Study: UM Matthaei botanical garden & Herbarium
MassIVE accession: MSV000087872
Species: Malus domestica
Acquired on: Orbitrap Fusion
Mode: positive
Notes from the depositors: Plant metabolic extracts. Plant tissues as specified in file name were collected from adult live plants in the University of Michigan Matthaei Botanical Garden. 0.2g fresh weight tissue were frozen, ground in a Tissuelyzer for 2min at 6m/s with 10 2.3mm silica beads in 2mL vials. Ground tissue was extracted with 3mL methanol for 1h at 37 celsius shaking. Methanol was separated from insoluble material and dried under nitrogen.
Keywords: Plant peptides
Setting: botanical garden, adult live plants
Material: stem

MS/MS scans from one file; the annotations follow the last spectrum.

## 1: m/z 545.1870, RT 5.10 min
strong (>30%): 235.060 [C12H11O5+] 263.055 [C13H11O6+] 221.044 [C11H9O5+] 337.128 [C17H21O7+] 365.123 [C18H21O8+] 309.060 [C14H13O8+] 291.122 [C16H19O5+] 291.050 [C14H11O7+] 281.065 [C13H13O7+]
medium (5-30%): 245.044 [C13H9O5+] 277.106 [C15H17O5+] 249.039 [C12H9O6+] 217.049 [C12H9O4+] 85.029 [C4H5O2+] 273.039 [C14H9O6+] 383.133 [C18H23O9+] 287.055 [C15H11O6+] 127.039 [C6H7O3+]
weak (<5%): 115.039 [C5H7O3+]
## 2: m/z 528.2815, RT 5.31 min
strong (>30%): 331.190 [C20H27O4+] 303.195 [C19H27O3+] 257.190 [C18H25O+] 285.185 [C19H25O2+] 349.201 [C20H29O5+]
medium (5-30%): 85.029 [C4H5O2+]
weak (<5%): 313.179
## 3: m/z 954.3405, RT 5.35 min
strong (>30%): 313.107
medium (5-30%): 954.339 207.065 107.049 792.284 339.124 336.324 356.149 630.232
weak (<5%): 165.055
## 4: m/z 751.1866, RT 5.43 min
strong (>30%): 557.107 [C30H21O11+] 589.134 [C31H25O12+] 463.103 [C25H19O9+] 203.034 [C11H7O4+]
medium (5-30%): 513.117 [C29H21O9+] 375.084 431.075 [C24H15O8+] 403.082 [C23H15O7+] 361.070 [C21H13O6+] 405.097 [C23H17O7+] 539.099 [C30H19O10+] 300.063 385.070 [C23H13O6+] 351.086 [C20H15O6+] 231.066 [C13H11O4+] 389.066 [C22H13O7+] 421.089
weak (<5%): 746.266 259.060 [C14H11O5+] 336.278 365.065 [C20H13O7+]
## 5: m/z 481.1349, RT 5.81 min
strong (>30%): 319.081 [C16H15O7+] 245.044 [C13H9O5+]
medium (5-30%): 287.055 [C15H11O6+] 259.060 [C14H11O5+]
weak (<5%): 301.071 [C16H13O6+]
## 6: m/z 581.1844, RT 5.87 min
strong (>30%): 581.184 [precursor] 507.111 [C21H24NaO13+ loss of C4H10O] 419.131 [C19H24NaO9+] 345.058 [C15H14NaO8+]
weak (<5%): 317.063 [C14H14NaO7+] 375.142 [C18H24NaO7+] 479.117 301.068 [C14H14NaO6+] 537.195 [C24H34NaO12+ loss of CO2] 273.074 [C13H14NaO5+] 185.042 [C6H10NaO5+] 359.110 [C17H20NaO7+]
## 7: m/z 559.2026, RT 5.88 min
strong (>30%): 249.076 [C13H13O5+] 221.044 [C11H9O5+] 263.055 [C13H11O6+] 291.122 [C16H19O5+] 337.128 [C17H21O7+] 277.070 [C14H13O6+] 295.081 [C14H15O7+] 323.076 [C15H15O8+]
medium (5-30%): 277.107 [C15H17O5+] 245.044 [C13H9O5+] 235.060 [C12H11O5+] 351.144 [C18H23O7+] 305.066 [C15H13O7+] 291.050 [C14H11O7+] 273.039 [C14H9O6+] 231.028 [C12H7O5+] 217.049 [C12H9O4+] 397.148 [C19H25O9+] 379.139 [C19H23O8+] 85.029 [C4H5O2+] 203.034 [C11H7O4+] 319.118 [C17H19O6+] 361.128 [C19H21O7+]
weak (<5%): 365.123 [C18H21O8+]
## 8: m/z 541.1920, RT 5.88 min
strong (>30%): 249.076 [C13H13O5+]
medium (5-30%): 277.071 [C14H13O6+] 291.122 [C16H19O5+] 277.107 [C15H17O5+] 221.044 [C11H9O5+] 263.055 [C13H11O6+] 245.044 [C13H9O5+] 351.143 [C18H23O7+] 295.081 [C14H15O7+] 323.076 [C15H15O8+] 235.060 [C12H11O5+] 305.066 [C15H13O7+] 273.039 [C14H9O6+] 217.049 [C12H9O4+] 291.051 [C14H11O7+] 231.029 [C12H7O5+]
weak (<5%): 319.118 [C17H19O6+] 203.034 [C11H7O4+] 127.039 [C6H7O3+]
## 9: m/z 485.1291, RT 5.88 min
strong (>30%): 249.076 [C13H13O5+] 221.044 [C11H9O5+] 323.076 [C15H15O8+]
medium (5-30%): 235.060 [C12H11O5+] 263.055 [C13H11O6+] 217.050 [C12H9O4+] 207.065 [C11H11O4+]
## 10: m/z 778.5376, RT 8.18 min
strong (>30%): 184.073 [C5H15NO4P+]
medium (5-30%): 778.536 [precursor]
## 11: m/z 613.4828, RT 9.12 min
strong (>30%): 613.481 [precursor]
medium (5-30%): 335.257 [C21H35O3+] 95.086 [C7H11+] 595.473 [C39H63O4+ loss of H2O] 261.221 [C18H29O+] 133.100 [C10H13+] 109.102 [C8H13+] 337.273 [C21H37O3+] 147.116 [C11H15+] 123.117 [C9H15+] 159.117 [C12H15+] 149.132 [C11H17+] 243.211 [C18H27+] 333.241 [C21H33O3+] 454.136 135.117 [C10H15+] 517.530 534.390 161.132 [C12H17+] 517.374 211.849 553.054 145.102 [C11H13+] 68.964

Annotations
1 (545.1870): Likely formula C24H32O14 ([M+H]+, ion C24H33O14+).
2 (528.2815): Likely formula C26H38O10 ([M+NH4]+, ion C26H42NO10+).
3 (954.3405): No annotation.
4 (751.1866): Composition C37H35O17+; not identified further.
5 (481.1349): Likely formula C22H24O12 ([M+H]+, ion C22H25O12+).
6 (581.1844): Likely formula C25H34O14 ([M+Na]+, ion C25H34NaO14+).
7 (559.2026): Tentative composition C25H35O14+.
8 (541.1920): Tentative composition C25H33O13+.
9 (485.1291): Composition C21H25O13+; not identified further.
10 (778.5376): Likely formula C44H76NO8P ([M+H]+, ion C44H77NO8P+). Likely class: Glycerophospholipids.
11 (613.4828): Likely formula C39H64O5 ([M+H]+, ion C39H65O5+). Likely class: Glycerolipids.
